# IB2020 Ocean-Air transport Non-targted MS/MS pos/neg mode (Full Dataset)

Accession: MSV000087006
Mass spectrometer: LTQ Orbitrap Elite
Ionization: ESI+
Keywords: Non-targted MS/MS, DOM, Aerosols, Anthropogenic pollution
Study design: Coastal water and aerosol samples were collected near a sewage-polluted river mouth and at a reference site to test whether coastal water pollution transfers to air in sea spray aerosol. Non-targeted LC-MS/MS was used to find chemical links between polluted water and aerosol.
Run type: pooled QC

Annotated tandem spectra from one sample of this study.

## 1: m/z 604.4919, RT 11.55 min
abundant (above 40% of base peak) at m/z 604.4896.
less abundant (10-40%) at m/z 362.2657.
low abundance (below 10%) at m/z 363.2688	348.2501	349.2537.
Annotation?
Likely formula C35H67NO5 ([M+Na]+, ion C35H67NNaO5+). Likely class: Carboxylic acids and derivatives.
Assigned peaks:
- 348.2501 = C19H35NNaO3+
- 362.2657 = C20H37NNaO3+
- 604.4896 = precursor
Possible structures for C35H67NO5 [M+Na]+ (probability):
- 2-(9-pentadecanoyloxyoctadecanoylamino)acetic acid, CCCCCCCCCCCCCCC(=O)OC(CCCCCCCCC)CCCCCCCC(=O)NCC(=O)O 0.18
- CCCCCCCCCCCCCCCC(CC(=O)NCC(=O)O)OC(=O)CCCCCCCCCCCC(C)C (in silico) 0.03
- COC(=O)CNC(=O)CC(CCCCCCCCCCCC(C)C)OC(=O)CCCCCCCCCCCC(C)C (in silico) 0.03
- CC(C)CCCCCCCCCCCCC(CC(=O)NCC(=O)O)OC(=O)CCCCCCCCCCCC(C)C (in silico) 0.03
- something else 0.73

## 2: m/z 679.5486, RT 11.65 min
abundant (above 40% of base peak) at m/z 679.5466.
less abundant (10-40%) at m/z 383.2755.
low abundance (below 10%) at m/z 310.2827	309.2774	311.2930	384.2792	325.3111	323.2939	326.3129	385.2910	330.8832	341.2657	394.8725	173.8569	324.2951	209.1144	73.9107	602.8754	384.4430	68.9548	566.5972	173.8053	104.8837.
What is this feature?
No annotation.

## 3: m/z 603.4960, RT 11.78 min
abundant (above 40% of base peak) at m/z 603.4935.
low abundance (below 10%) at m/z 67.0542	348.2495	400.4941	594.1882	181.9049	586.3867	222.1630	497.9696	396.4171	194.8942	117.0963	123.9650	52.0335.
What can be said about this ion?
Unknown.

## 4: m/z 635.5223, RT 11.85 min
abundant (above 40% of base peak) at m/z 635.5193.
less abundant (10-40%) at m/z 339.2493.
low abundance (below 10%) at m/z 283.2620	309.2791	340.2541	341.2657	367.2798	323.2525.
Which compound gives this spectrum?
Not annotated.

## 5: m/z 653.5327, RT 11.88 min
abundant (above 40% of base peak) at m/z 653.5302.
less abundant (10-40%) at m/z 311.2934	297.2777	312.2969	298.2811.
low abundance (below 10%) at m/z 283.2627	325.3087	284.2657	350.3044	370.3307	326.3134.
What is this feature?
No confident match or formula.

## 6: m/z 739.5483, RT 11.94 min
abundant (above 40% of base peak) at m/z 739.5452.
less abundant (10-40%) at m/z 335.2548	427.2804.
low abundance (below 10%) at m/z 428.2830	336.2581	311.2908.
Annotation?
No annotation.

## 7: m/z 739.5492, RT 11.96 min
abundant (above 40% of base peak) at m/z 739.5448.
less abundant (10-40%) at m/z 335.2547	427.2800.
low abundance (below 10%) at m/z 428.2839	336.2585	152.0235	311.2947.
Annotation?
No annotation.

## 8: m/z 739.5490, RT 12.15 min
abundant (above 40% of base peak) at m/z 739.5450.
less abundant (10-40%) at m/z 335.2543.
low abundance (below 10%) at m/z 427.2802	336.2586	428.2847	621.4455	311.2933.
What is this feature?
No confident match or formula.

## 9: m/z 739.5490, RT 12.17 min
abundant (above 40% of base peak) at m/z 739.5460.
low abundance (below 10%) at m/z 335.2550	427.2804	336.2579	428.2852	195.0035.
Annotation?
No confident match or formula.

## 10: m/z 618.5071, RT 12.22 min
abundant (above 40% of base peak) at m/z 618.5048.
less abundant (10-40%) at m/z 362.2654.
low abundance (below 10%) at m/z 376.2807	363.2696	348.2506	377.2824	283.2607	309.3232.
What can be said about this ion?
Likely formula C36H69NO5 ([M+Na]+, ion C36H69NNaO5+). Likely class: Carboxylic acids and derivatives.
Assigned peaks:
- 362.2654 = C20H37NNaO3+
- 376.2807 = C21H39NNaO3+
- 618.5048 = precursor
Possible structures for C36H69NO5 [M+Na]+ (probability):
- 2-(3-hexadecanoyloxyoctadecanoylamino)acetic acid, CCCCCCCCCCCCCCCC(=O)OC(CCCCCCCCCCCCCCC)CC(=O)NCC(=O)O 0.19
- something else 0.81

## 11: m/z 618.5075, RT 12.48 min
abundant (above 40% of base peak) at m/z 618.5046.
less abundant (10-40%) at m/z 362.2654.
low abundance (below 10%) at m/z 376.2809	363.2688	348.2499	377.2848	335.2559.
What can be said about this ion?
Likely formula C36H69NO5 ([M+Na]+, ion C36H69NNaO5+). Likely class: Carboxylic acids and derivatives.
Assigned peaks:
- 348.2499 = C19H35NNaO3+
- 362.2654 = C20H37NNaO3+
- 376.2809 = C21H39NNaO3+
- 618.5046 = precursor
Possible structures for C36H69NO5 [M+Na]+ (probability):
- 2-(3-hexadecanoyloxyoctadecanoylamino)acetic acid, CCCCCCCCCCCCCCCC(=O)OC(CCCCCCCCCCCCCCC)CC(=O)NCC(=O)O 0.19
- something else 0.81

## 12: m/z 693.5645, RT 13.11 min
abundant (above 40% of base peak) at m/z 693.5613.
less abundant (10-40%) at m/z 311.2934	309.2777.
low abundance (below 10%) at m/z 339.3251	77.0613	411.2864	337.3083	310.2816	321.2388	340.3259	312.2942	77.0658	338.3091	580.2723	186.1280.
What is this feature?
No confident match or formula.

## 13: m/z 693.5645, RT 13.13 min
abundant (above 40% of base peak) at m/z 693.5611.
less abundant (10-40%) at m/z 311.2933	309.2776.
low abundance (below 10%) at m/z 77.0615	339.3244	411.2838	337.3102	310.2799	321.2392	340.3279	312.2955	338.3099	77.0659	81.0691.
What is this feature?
Unknown.

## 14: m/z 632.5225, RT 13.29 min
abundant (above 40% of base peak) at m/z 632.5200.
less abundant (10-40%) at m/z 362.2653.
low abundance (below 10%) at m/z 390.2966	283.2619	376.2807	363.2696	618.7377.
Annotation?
Likely formula C37H71NO5 ([M+Na]+, ion C37H71NNaO5+). Likely class: Carboxylic acids and derivatives.
Assigned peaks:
- 283.2619 = C18H35O2+
- 362.2653 = C20H37NNaO3+
- 376.2807 = C21H39NNaO3+
- 390.2966 = C22H41NNaO3+
- 632.5200 = precursor
Possible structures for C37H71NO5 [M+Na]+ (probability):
- 2-(9-heptadecanoyloxyoctadecanoylamino)acetic acid, CCCCCCCCCCCCCCCCC(=O)OC(CCCCCCCCC)CCCCCCCC(=O)NCC(=O)O 0.46
- CC(C)CCCCCCCCCCCCCC(=O)OC(CCCCCCCCCCCCC(C)C)CC(=O)NCC(=O)O (in silico) 0.04
- something else 0.50

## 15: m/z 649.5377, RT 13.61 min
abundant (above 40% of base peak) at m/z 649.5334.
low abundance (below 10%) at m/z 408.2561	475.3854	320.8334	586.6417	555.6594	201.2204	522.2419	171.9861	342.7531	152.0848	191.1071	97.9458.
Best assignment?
No annotation.

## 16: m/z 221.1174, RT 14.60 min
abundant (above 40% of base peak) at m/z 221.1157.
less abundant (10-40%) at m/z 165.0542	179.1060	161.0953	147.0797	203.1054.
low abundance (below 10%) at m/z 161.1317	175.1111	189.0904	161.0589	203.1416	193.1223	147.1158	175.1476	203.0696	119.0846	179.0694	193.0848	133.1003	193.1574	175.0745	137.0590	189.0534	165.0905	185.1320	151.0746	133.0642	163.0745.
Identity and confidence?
Ion formula C13H17O3+; adduct and structure open.
Assigned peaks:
- 119.0846 = C9H11+ loss of C4H6O3
- 133.0642 = C9H9O+ loss of C4H8O2
- 133.1003 = C10H13+ loss of C3H4O3
- 137.0590 = C8H9O2+ loss of C5H8O
- 147.0797 = C10H11O+ loss of C3H6O2
- 147.1158 = C11H15+ loss of C2H2O3
- 151.0746 = C9H11O2+ loss of C4H6O
- 161.0589 = C10H9O2+ loss of C3H8O
- 161.0953 = C11H13O+ loss of C2H4O2
- 163.0745 = C10H11O2+ loss of C3H6O
- 165.0542 = C9H9O3+ loss of C4H8
- 165.0905 = C10H13O2+ loss of C3H4O
- 175.0745 = C11H11O2+ loss of C2H6O
- 175.1111 = C12H15O+ loss of CH2O2
- 179.0694 = C10H11O3+ loss of C3H6
- 179.1060 = C11H15O2+ loss of C2H2O
- 189.0904 = C12H13O2+ loss of CH4O
- 193.0848 = C11H13O3+ loss of C2H4
- 193.1223 = C12H17O2+ loss of CO
- 203.1054 = C13H15O2+ loss of H2O
- 221.1157 = precursor

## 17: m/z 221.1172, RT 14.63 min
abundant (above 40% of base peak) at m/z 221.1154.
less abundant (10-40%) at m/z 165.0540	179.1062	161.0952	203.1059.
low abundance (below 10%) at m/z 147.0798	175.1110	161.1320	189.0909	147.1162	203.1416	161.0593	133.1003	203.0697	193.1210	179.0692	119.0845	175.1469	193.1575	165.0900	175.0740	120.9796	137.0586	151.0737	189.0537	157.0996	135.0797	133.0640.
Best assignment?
Ion formula C13H17O3+; adduct and structure open.
Assigned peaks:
- 119.0845 = C9H11+ loss of C4H6O3
- 133.0640 = C9H9O+ loss of C4H8O2
- 133.1003 = C10H13+ loss of C3H4O3
- 135.0797 = C9H11O+ loss of C4H6O2
- 137.0586 = C8H9O2+ loss of C5H8O
- 147.0798 = C10H11O+ loss of C3H6O2
- 147.1162 = C11H15+ loss of C2H2O3
- 151.0737 = C9H11O2+ loss of C4H6O
- 157.0996 = C12H13+ loss of CH2O2 + H2O
- 161.0593 = C10H9O2+ loss of C3H8O
- 161.0952 = C11H13O+ loss of C2H4O2
- 165.0540 = C9H9O3+ loss of C4H8
- 165.0900 = C10H13O2+ loss of C3H4O
- 175.0740 = C11H11O2+ loss of C2H6O
- 175.1110 = C12H15O+ loss of CH2O2
- 179.0692 = C10H11O3+ loss of C3H6
- 179.1062 = C11H15O2+ loss of C2H2O
- 189.0909 = C12H13O2+ loss of CH4O
- 193.1210 = C12H17O2+ loss of CO
- 203.1059 = C13H15O2+ loss of H2O
- 221.1154 = precursor

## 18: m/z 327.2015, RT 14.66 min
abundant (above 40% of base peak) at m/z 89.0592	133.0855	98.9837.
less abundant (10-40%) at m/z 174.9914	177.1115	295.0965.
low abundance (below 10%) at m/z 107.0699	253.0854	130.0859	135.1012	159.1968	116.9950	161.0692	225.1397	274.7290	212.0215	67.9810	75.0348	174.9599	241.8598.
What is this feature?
C14H30O8, seen as [M+H]+; assigned to heptaethylene glycol, OCCOCCOCCOCCOCCOCCOCCO. Likely class: Organooxygen compounds.
Assigned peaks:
- 89.0592 = C4H9O2+
- 107.0699 = C4H11O3+
- 133.0855 = C6H13O3+ loss of C8H18O5
- 135.1012 = C6H15O3+ loss of C8H16O5
- 177.1115 = C8H17O4+ loss of C6H14O4
Possible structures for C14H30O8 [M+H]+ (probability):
- heptaethylene glycol, OCCOCCOCCOCCOCCOCCOCCO 0.93
- something else 0.07

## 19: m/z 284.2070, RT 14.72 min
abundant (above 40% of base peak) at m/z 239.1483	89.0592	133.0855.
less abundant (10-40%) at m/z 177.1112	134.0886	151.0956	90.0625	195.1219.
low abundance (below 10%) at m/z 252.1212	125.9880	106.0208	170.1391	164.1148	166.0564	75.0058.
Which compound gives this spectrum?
Likely formula C12H26O6 ([M+NH4]+, ion C12H30NO6+). Likely class: Organooxygen compounds.
Assigned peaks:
- 89.0592 = C4H9O2+ loss of C8H21NO4
- 133.0855 = C6H13O3+ loss of C6H17NO3
- 151.0956 = C6H15O4+ loss of C6H15NO2
- 195.1219 = C8H19O5+ loss of C4H11NO
- 239.1483 = C10H23O6+ loss of C2H7N
Possible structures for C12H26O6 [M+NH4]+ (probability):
- 3,6,9,12,15-Pentaoxaheptadecan-1-ol, CCOCCOCCOCCOCCOCCO 0.33
- something else 0.67

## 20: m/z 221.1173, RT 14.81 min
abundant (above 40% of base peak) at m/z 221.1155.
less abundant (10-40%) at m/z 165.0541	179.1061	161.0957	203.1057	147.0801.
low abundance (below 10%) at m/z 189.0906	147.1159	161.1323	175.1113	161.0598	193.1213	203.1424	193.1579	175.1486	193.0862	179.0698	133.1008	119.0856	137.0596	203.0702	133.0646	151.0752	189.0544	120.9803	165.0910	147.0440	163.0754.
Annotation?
Ion formula C13H17O3+; adduct and structure open.
Assigned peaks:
- 119.0856 = C9H11+ loss of C4H6O3
- 133.0646 = C9H9O+ loss of C4H8O2
- 133.1008 = C10H13+ loss of C3H4O3
- 137.0596 = C8H9O2+ loss of C5H8O
- 147.0440 = C9H7O2+ loss of C4H10O
- 147.0801 = C10H11O+ loss of C3H6O2
- 147.1159 = C11H15+ loss of C2H2O3
- 151.0752 = C9H11O2+ loss of C4H6O
- 161.0598 = C10H9O2+ loss of C3H8O
- 161.0957 = C11H13O+ loss of C2H4O2
- 163.0754 = C10H11O2+ loss of C3H6O
- 165.0541 = C9H9O3+ loss of C4H8
- 165.0910 = C10H13O2+ loss of C3H4O
- 175.1113 = C12H15O+ loss of CH2O2
- 179.0698 = C10H11O3+ loss of C3H6
- 179.1061 = C11H15O2+ loss of C2H2O
- 189.0906 = C12H13O2+ loss of CH4O
- 193.1213 = C12H17O2+ loss of CO
- 203.1057 = C13H15O2+ loss of H2O
- 221.1155 = precursor

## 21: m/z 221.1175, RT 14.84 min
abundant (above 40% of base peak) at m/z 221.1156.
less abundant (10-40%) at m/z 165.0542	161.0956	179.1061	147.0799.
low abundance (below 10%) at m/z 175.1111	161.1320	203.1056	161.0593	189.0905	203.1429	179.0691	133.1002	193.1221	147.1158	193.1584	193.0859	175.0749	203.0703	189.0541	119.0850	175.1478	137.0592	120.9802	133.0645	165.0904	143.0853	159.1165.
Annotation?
Ion formula C13H17O3+; adduct and structure open.
Assigned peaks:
- 119.0850 = C9H11+ loss of C4H6O3
- 133.0645 = C9H9O+ loss of C4H8O2
- 133.1002 = C10H13+ loss of C3H4O3
- 137.0592 = C8H9O2+ loss of C5H8O
- 143.0853 = C11H11+ loss of C2H6O3
- 147.0799 = C10H11O+ loss of C3H6O2
- 147.1158 = C11H15+ loss of C2H2O3
- 159.1165 = C12H15+ loss of CH2O3
- 161.0593 = C10H9O2+ loss of C3H8O
- 161.0956 = C11H13O+ loss of C2H4O2
- 165.0542 = C9H9O3+ loss of C4H8
- 165.0904 = C10H13O2+ loss of C3H4O
- 175.0749 = C11H11O2+ loss of C2H6O
- 175.1111 = C12H15O+ loss of CH2O2
- 179.0691 = C10H11O3+ loss of C3H6
- 179.1061 = C11H15O2+ loss of C2H2O
- 189.0905 = C12H13O2+ loss of CH4O
- 193.0859 = C11H13O3+ loss of C2H4
- 193.1221 = C12H17O2+ loss of CO
- 203.1056 = C13H15O2+ loss of H2O
- 221.1156 = precursor

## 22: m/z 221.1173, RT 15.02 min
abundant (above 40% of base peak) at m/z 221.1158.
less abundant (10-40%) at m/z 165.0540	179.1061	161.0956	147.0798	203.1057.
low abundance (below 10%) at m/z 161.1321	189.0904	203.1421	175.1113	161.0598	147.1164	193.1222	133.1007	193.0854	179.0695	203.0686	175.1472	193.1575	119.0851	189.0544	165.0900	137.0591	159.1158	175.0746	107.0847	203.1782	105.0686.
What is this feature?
Ion formula C13H17O3+; adduct and structure open.
Assigned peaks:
- 105.0686 = C8H9+ loss of C5H8O3
- 107.0847 = C8H11+ loss of C5H6O3
- 119.0851 = C9H11+ loss of C4H6O3
- 133.1007 = C10H13+ loss of C3H4O3
- 137.0591 = C8H9O2+ loss of C5H8O
- 147.0798 = C10H11O+ loss of C3H6O2
- 147.1164 = C11H15+ loss of C2H2O3
- 159.1158 = C12H15+ loss of CH2O3
- 161.0598 = C10H9O2+ loss of C3H8O
- 161.0956 = C11H13O+ loss of C2H4O2
- 165.0540 = C9H9O3+ loss of C4H8
- 165.0900 = C10H13O2+ loss of C3H4O
- 175.0746 = C11H11O2+ loss of C2H6O
- 175.1113 = C12H15O+ loss of CH2O2
- 179.0695 = C10H11O3+ loss of C3H6
- 179.1061 = C11H15O2+ loss of C2H2O
- 189.0904 = C12H13O2+ loss of CH4O
- 193.0854 = C11H13O3+ loss of C2H4
- 193.1222 = C12H17O2+ loss of CO
- 203.1057 = C13H15O2+ loss of H2O
- 221.1158 = precursor
